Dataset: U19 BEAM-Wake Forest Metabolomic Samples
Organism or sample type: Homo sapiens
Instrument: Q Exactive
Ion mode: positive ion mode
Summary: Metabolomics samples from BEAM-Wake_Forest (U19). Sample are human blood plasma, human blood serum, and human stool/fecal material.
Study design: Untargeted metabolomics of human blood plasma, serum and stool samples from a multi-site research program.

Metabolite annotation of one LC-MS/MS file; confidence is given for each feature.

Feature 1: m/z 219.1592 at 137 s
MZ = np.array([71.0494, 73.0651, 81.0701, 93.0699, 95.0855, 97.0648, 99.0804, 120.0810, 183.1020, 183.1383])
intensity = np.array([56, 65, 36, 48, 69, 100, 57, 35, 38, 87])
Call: Unassigned.

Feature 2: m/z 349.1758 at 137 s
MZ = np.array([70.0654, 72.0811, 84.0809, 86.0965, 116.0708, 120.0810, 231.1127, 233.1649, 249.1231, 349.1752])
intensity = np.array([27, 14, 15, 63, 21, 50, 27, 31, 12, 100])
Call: Ion C18H25N2O5+, likely [M+H]+ of C18H24N2O5; structure open. (p = 0.73).
Fragment ions: 70.0654 C4H8N+ | 72.0811 C4H10N+ | 84.0809 C5H10N+ | 86.0965 C5H12N+ | 116.0708 C5H10NO2+ | 120.0810 C8H10N+ | 231.1127 C13H15N2O2+ | 233.1649 C14H21N2O+ | 249.1231 C13H17N2O3+ | 349.1752 C18H25N2O5+ (precursor)

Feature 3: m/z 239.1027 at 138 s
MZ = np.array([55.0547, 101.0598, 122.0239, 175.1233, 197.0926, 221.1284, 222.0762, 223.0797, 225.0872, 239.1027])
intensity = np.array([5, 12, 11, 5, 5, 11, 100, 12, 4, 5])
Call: Ion formula C11H15N2O4+; adduct and structure open. (p = 0.97).
Fragment ions: 55.0547 C4H7+ | 101.0598 C5H9O2+ | 122.0239 C6H4NO2+ | 197.0926 C9H13N2O3+ (loss of C2H2O) | 222.0762 C11H12NO4+ (loss of NH3) | 239.1027 C11H15N2O4+ (precursor)

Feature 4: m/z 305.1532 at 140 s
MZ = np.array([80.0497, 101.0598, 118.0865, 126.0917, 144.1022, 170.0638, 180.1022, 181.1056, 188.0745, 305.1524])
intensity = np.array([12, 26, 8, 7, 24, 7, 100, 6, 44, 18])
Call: Ion C13H25N2O4S+, likely [M+H]+ of C13H24N2O4S; structure open. (p = 0.79).
Fragment ions: 80.0497 C5H6N+ | 101.0598 C5H9O2+ | 118.0865 C5H12NO2+ | 126.0917 C7H12NO+ | 144.1022 C7H14NO2+ | 170.0638 C8H12NOS+ | 180.1022 C10H14NO2+ | 188.0745 C8H14NO2S+ | 305.1524 C13H25N2O4S+ (precursor)

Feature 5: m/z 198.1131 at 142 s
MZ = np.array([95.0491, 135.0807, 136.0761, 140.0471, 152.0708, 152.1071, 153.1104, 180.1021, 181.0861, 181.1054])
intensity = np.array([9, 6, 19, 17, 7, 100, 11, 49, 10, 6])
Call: Ion formula C10H16NO3+; adduct and structure open. (p = 0.99).
Fragment ions: 95.0491 C6H7O+ | 135.0807 C9H11O+ (loss of CH5NO2) | 136.0761 C8H10NO+ (loss of C2H6O2) | 140.0471 C7H8O3+• | 152.0708 C8H10NO2+ (loss of C2H6O) | 152.1071 C9H14NO+ (loss of CH2O2) | 180.1021 C10H14NO2+ (loss of H2O) | 181.0861 C10H13O3+ (loss of NH3)

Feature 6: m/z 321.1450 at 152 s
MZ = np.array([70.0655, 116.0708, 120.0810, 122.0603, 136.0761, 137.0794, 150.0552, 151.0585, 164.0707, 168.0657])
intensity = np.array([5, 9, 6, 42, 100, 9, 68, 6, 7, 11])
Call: Best formula C16H20N2O5 as [M+H]+; not identified further.
Fragment ions: 70.0655 C4H8N+ | 116.0708 C5H10NO2+ | 120.0810 C8H10N+ | 122.0603 C7H8NO+ | 136.0761 C8H10NO+ | 150.0552 C8H8NO2+ | 164.0707 C9H10NO2+ | 168.0657 C8H10NO3+

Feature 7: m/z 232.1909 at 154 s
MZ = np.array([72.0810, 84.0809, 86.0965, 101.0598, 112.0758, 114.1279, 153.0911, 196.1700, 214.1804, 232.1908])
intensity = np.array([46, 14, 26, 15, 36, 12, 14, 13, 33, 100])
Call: Ion C12H26NO3+, likely [M+H]+ of C12H25NO3; structure open. (p = 0.94).
Fragment ions: 72.0810 C4H10N+ | 84.0809 C5H10N+ | 86.0965 C5H12N+ | 101.0598 C5H9O2+ | 112.0758 C6H10NO+ | 114.1279 C7H16N+ | 196.1700 C12H22NO+ (loss of 2 H2O) | 214.1804 C12H24NO2+ (loss of H2O) | 232.1908 C12H26NO3+ (precursor)

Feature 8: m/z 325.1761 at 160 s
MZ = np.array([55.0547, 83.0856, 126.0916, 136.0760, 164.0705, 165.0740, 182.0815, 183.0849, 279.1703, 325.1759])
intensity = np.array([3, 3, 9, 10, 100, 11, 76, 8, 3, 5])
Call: Best ion formula, uncertain: C16H25N2O5+. Another ion of the same compound would help confirm this. (p = 0.58).
Fragment ions: 126.0916 C7H12NO+ | 136.0760 C8H10NO+ | 164.0705 C9H10NO2+ | 182.0815 C9H12NO3+ | 325.1759 C16H25N2O5+ (precursor)

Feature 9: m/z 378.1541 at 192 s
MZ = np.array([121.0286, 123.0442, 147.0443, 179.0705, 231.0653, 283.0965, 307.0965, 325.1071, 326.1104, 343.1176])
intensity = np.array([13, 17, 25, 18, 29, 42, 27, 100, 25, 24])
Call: Ion C19H24NO7+, likely [M+NH4]+ of C19H20O7; structure open. (p = 0.94).
Fragment ions: 121.0286 C7H5O2+ | 123.0442 C7H7O2+ | 147.0443 C9H7O2+ | 179.0705 C10H11O3+ | 231.0653 C13H11O4+ | 283.0965 C17H15O4+ (loss of C2H9NO3) | 307.0965 C19H15O4+ (loss of H9NO3) | 325.1071 C19H17O5+ (loss of 2 H2O + NH3) | 343.1176 C19H19O6+ (loss of H2O + NH3)

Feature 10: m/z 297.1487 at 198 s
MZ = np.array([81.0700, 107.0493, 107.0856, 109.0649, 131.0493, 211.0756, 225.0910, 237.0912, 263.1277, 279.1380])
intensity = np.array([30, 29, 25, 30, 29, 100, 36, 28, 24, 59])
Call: Ion formula C19H21O3+; adduct and structure open. (p = 1.00).
Fragment ions: 81.0700 C6H9+ | 107.0493 C7H7O+ | 107.0856 C8H11+ | 109.0649 C7H9O+ | 131.0493 C9H7O+ | 211.0756 C14H11O2+ (loss of C5H10O) | 225.0910 C15H13O2+ (loss of C4H8O) | 237.0912 C16H13O2+ (loss of C3H8O) | 279.1380 C19H19O2+ (loss of H2O)

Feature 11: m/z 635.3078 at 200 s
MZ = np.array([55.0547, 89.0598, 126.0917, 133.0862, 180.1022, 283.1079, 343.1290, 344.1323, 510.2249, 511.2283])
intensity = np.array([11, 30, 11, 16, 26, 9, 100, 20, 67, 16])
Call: Ion C34H43N4O8+, likely [M+H]+ of C34H42N4O8; structure open. Likely class: Tetrapyrroles and derivatives. (p = 0.96).
Fragment ions: 55.0547 C4H7+ | 126.0917 C7H12NO+ | 180.1022 C10H14NO2+ | 283.1079 C16H15N2O3+ | 343.1290 C18H19N2O5+ | 510.2249 C27H32N3O7+

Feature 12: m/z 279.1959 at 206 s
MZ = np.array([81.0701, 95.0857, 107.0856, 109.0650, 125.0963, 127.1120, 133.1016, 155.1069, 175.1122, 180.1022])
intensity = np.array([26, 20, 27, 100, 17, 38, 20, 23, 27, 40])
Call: Ion formula C17H27O3+; adduct and structure open. (p = 0.99).
Fragment ions: 81.0701 C6H9+ | 95.0857 C7H11+ | 107.0856 C8H11+ | 109.0650 C7H9O+ | 125.0963 C8H13O+ | 127.1120 C8H15O+ | 133.1016 C10H13+ | 155.1069 C9H15O2+ | 175.1122 C12H15O+

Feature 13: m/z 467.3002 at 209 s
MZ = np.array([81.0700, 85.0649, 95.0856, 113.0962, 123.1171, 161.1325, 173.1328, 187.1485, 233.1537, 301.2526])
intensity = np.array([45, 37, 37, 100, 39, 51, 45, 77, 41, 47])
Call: Ion formula C26H43O7+; adduct and structure open. (p = 0.92).
Fragment ions: 81.0700 C6H9+ | 85.0649 C5H9O+ | 95.0856 C7H11+ | 113.0962 C7H13O+ | 123.1171 C9H15+ | 161.1325 C12H17+ | 173.1328 C13H17+ | 187.1485 C14H19+ | 233.1537 C15H21O2+ | 301.2526 C21H33O+

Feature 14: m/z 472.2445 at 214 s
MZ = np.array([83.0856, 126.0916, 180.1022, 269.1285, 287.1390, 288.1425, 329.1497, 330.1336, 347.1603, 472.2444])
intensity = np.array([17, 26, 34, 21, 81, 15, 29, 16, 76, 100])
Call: Ion C25H34N3O6+, likely [M+H]+ of C25H33N3O6; structure open. Likely class: Tetrapyrroles and derivatives. (p = 0.92).
Fragment ions: 83.0856 C6H11+ | 126.0916 C7H12NO+ | 180.1022 C10H14NO2+ | 269.1285 C16H17N2O2+ | 287.1390 C16H19N2O3+ | 329.1497 C18H21N2O4+ | 330.1336 C18H20NO5+ | 347.1603 C18H23N2O5+ | 472.2444 C25H34N3O6+ (precursor)

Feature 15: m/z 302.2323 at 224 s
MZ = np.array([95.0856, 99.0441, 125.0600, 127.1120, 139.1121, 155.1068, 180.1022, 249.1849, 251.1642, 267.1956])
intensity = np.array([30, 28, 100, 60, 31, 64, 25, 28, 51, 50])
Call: Ion C16H32NO4+, likely [M+NH4]+ of C16H28O4; structure open. (p = 0.98).
Fragment ions: 95.0856 C7H11+ | 99.0441 C5H7O2+ | 125.0600 C7H9O2+ | 127.1120 C8H15O+ | 139.1121 C9H15O+ | 155.1068 C9H15O2+ | 249.1849 C16H25O2+ (loss of 2 H2O + NH3) | 267.1956 C16H27O3+ (loss of H2O + NH3)

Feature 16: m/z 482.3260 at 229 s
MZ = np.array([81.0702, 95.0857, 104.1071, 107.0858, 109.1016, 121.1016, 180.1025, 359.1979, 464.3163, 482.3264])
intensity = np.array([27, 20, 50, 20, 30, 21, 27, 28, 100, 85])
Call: Formula only (level 4): ion C30H44NO4+; adduct uncertain.
Fragment ions: 81.0702 C6H9+ | 95.0857 C7H11+ | 104.1071 C5H14NO+ | 107.0858 C8H11+ | 109.1016 C8H13+ | 121.1016 C9H13+ | 180.1025 C10H14NO2+ | 464.3163 C30H42NO3+ (loss of H2O) | 482.3264 C30H44NO4+ (precursor)

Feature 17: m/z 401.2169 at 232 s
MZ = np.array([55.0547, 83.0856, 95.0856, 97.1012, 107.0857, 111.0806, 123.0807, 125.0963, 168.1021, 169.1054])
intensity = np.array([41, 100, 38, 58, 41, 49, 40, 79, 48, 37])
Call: Ion formula C20H33O8+; adduct and structure open. Another ion of the same compound would help confirm this. (p = 0.92).
Fragment ions: 55.0547 C4H7+ | 83.0856 C6H11+ | 95.0856 C7H11+ | 97.1012 C7H13+ | 107.0857 C8H11+ | 111.0806 C7H11O+ | 123.0807 C8H11O+ | 125.0963 C8H13O+

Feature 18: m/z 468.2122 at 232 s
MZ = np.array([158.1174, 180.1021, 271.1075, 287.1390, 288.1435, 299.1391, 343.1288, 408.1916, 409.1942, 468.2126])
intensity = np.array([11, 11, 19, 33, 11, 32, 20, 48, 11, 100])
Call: Ion C25H30N3O6+, likely [M+H]+ of C25H29N3O6; structure open. Likely class: Tetrapyrroles and derivatives. (p = 0.93).
Fragment ions: 158.1174 C8H16NO2+ | 180.1021 C10H14NO2+ | 271.1075 C15H15N2O3+ | 287.1390 C16H19N2O3+ | 299.1391 C17H19N2O3+ | 343.1288 C18H19N2O5+ | 408.1916 C23H26N3O4+ (loss of C2H4O2) | 468.2126 C25H30N3O6+ (precursor)

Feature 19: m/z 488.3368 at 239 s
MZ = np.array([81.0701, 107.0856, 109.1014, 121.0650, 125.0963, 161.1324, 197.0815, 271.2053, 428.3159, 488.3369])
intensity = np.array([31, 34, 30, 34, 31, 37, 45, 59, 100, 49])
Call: Best ion formula, uncertain: C29H46NO5+. (p = 0.84).
Fragment ions: 81.0701 C6H9+ | 107.0856 C8H11+ | 109.1014 C8H13+ | 121.0650 C8H9O+ | 125.0963 C8H13O+ | 161.1324 C12H17+ | 197.0815 C10H13O4+ | 271.2053 C19H27O+ | 428.3159 C27H42NO3+ (loss of C2H4O2) | 488.3369 C29H46NO5+ (precursor)

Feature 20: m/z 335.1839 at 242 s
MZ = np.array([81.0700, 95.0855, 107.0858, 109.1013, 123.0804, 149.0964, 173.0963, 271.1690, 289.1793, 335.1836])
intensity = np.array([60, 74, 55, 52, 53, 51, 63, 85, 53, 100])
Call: Formula only (level 4): C19H26O5, [M+H]+.
Fragment ions: 81.0700 C6H9+ | 95.0855 C7H11+ | 107.0858 C8H11+ | 109.1013 C8H13+ | 123.0804 C8H11O+ | 149.0964 C10H13O+ | 173.0963 C12H13O+ | 271.1690 C18H23O2+ (loss of CH2O2 + H2O) | 289.1793 C18H25O3+ (loss of CH2O2) | 335.1836 C19H27O5+ (precursor)

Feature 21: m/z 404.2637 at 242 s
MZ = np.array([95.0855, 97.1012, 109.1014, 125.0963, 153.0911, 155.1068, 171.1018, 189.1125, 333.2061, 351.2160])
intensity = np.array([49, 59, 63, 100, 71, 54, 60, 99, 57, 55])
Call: Ion C20H38NO7+, likely [M+NH4]+ of C20H34O7; structure open. (p = 0.97).
Fragment ions: 95.0855 C7H11+ | 97.1012 C7H13+ | 109.1014 C8H13+ | 125.0963 C8H13O+ | 153.0911 C9H13O2+ | 155.1068 C9H15O2+ | 171.1018 C9H15O3+ | 189.1125 C9H17O4+ | 333.2061 C20H29O4+ (loss of H9NO3) | 351.2160 C20H31O5+ (loss of 2 H2O + NH3)

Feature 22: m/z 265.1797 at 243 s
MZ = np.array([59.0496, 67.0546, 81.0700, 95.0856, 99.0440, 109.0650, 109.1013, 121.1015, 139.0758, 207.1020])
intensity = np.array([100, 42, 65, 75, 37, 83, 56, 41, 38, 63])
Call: Ion formula C16H25O3+; adduct and structure open. (p = 1.00).
Fragment ions: 59.0496 C3H7O+ | 67.0546 C5H7+ | 81.0700 C6H9+ | 95.0856 C7H11+ | 99.0440 C5H7O2+ | 109.0650 C7H9O+ | 109.1013 C8H13+ | 121.1015 C9H13+ | 139.0758 C8H11O2+ | 207.1020 C12H15O3+ (loss of C4H10)

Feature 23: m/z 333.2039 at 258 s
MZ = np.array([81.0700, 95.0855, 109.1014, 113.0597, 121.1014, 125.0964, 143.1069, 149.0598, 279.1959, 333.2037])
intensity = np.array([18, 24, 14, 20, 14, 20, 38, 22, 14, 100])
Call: Ion formula C18H30NaO4+; adduct and structure open. Another ion of the same compound would help confirm this. (p = 0.95).
Fragment ions: 81.0700 C6H9+ | 95.0855 C7H11+ | 109.1014 C8H13+ | 113.0597 C6H9O2+ | 121.1014 C9H13+ | 125.0964 C8H13O+ | 143.1069 C8H15O2+ | 149.0598 C9H9O2+ | 279.1959 C17H27O3+ (loss of CH3NaO) | 333.2037 C18H30NaO4+ (precursor)

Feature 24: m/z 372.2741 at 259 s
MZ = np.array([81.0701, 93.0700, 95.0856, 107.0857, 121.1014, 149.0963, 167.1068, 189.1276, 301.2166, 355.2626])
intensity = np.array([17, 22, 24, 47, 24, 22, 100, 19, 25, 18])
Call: Ion C20H38NO5+, likely [M+NH4]+ of C20H34O5; structure open. (p = 0.98).
Fragment ions: 81.0701 C6H9+ | 93.0700 C7H9+ | 95.0856 C7H11+ | 107.0857 C8H11+ | 121.1014 C9H13+ | 149.0963 C10H13O+ | 167.1068 C10H15O2+ | 189.1276 C13H17O+ | 301.2166 C20H29O2+ (loss of H9NO3)

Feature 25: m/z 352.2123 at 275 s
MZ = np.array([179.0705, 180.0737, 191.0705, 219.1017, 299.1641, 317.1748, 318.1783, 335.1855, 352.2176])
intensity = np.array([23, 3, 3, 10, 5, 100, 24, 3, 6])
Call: Ion C19H30NO5+, likely [M+NH4]+ of C19H26O5; structure open. (p = 0.99).
Fragment ions: 179.0705 C10H11O3+ | 219.1017 C13H15O3+ | 299.1641 C19H23O3+ (loss of 2 H2O + NH3) | 317.1748 C19H25O4+ (loss of H2O + NH3)

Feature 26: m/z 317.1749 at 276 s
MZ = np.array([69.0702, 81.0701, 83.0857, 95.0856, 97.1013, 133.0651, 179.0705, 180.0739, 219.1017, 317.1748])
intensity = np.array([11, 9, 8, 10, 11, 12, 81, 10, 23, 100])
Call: Ion formula C19H25O4+; adduct and structure open. (p = 0.99).
Fragment ions: 69.0702 C5H9+ | 81.0701 C6H9+ | 83.0857 C6H11+ | 95.0856 C7H11+ | 97.1013 C7H13+ | 133.0651 C9H9O+ | 179.0705 C10H11O3+ | 219.1017 C13H15O3+ (loss of C6H10O) | 317.1748 C19H25O4+ (precursor)

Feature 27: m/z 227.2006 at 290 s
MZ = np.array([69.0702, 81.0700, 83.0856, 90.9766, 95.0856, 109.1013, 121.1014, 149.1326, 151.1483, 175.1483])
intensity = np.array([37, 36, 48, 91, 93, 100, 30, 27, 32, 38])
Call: Ion C14H27O2+, likely [M+H]+ of C14H26O2; structure open. (p = 0.95).
Fragment ions: 69.0702 C5H9+ | 81.0700 C6H9+ | 83.0856 C6H11+ | 95.0856 C7H11+ | 109.1013 C8H13+ | 121.1014 C9H13+ | 149.1326 C11H17+ (loss of C3H10O2) | 151.1483 C11H19+ (loss of C3H8O2) | 175.1483 C13H19+ (loss of CH8O2)

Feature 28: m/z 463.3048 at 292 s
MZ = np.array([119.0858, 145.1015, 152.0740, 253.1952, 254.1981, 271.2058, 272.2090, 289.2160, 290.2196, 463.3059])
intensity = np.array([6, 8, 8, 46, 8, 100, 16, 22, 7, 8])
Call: Ion C27H43O6+, likely [M+H]+ of C27H42O6; structure open. (p = 0.93).
Fragment ions: 119.0858 C9H11+ | 145.1015 C11H13+ | 253.1952 C19H25+ | 271.2058 C19H27O+ | 289.2160 C19H29O2+ | 463.3059 C27H43O6+ (precursor)

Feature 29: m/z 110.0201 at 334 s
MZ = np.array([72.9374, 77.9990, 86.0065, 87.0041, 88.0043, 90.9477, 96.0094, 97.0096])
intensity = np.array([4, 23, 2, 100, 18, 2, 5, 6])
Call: Unknown.

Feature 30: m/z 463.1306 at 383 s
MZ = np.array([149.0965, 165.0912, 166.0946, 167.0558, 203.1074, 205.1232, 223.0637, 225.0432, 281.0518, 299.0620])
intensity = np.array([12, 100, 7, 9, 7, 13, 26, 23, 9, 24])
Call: Ion formula C23H22F3N2O3S+; adduct and structure open. (p = 0.91).
Fragment ions: 165.0912 C10H13O2+ | 281.0518 C16H7F2N2O+ | 299.0620 C16H13NO3S+•

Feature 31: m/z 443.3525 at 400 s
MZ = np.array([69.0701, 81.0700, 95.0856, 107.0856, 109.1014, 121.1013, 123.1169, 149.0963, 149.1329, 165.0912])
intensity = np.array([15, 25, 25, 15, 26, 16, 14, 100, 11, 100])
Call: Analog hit: 11-oxo-alpha-amyrin | CC1CCC2(C)CCC3(C)C(=CC(=O)C4C5(C)CCC(O)C(C)(C)C5CCC43C)C2C1C | [M+H]+ | delta +1.9793 | +O -CH2. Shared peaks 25, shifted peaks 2. Likely C29H46O3, observed as [M+H]+. The formula is firmer than the structure.
Fragment ions: 69.0701 C5H9+ | 81.0700 C6H9+ | 95.0856 C7H11+ | 107.0856 C8H11+ | 109.1014 C8H13+ | 121.1013 C9H13+ | 123.1169 C9H15+ | 149.0963 C10H13O+ | 149.1329 C11H17+ | 165.0912 C10H13O2+

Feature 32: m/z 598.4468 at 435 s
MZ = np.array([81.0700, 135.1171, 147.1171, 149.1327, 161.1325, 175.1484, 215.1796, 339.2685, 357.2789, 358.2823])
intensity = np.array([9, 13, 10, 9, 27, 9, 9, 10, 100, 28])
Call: Ion C37H60NO5+, likely [M+NH4]+ of C37H56O5; structure open. (p = 0.75).
Fragment ions: 81.0700 C6H9+ | 135.1171 C10H15+ | 147.1171 C11H15+ | 149.1327 C11H17+ | 161.1325 C12H17+ | 175.1484 C13H19+ | 215.1796 C16H23+ | 339.2685 C24H35O+ | 357.2789 C24H37O2+

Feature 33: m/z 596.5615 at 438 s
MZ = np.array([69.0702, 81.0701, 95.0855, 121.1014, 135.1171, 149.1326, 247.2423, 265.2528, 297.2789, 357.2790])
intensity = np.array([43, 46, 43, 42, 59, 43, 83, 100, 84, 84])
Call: Ion C37H74NO4+, likely [M+NH4]+ of C37H70O4; structure open. Likely class: Fatty Acyls. (p = 0.98).
Fragment ions: 69.0702 C5H9+ | 81.0701 C6H9+ | 95.0855 C7H11+ | 121.1014 C9H13+ | 135.1171 C10H15+ | 149.1326 C11H17+ | 247.2423 C18H31+ | 265.2528 C18H33O+ | 297.2789 C19H37O2+

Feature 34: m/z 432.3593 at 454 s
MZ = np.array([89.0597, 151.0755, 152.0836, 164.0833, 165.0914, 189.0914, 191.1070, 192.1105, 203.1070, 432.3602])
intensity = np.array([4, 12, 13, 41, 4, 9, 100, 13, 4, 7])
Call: Not annotated.

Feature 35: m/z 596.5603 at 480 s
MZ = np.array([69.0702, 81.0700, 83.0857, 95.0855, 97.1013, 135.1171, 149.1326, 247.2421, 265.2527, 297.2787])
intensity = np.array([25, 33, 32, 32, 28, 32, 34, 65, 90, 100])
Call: Ion C37H74NO4+, likely [M+NH4]+ of C37H70O4; structure open. Likely class: Fatty Acyls. (p = 0.98).
Fragment ions: 69.0702 C5H9+ | 81.0700 C6H9+ | 83.0857 C6H11+ | 95.0855 C7H11+ | 97.1013 C7H13+ | 135.1171 C10H15+ | 149.1326 C11H17+ | 247.2421 C18H31+ | 265.2527 C18H33O+ | 297.2787 C19H37O2+
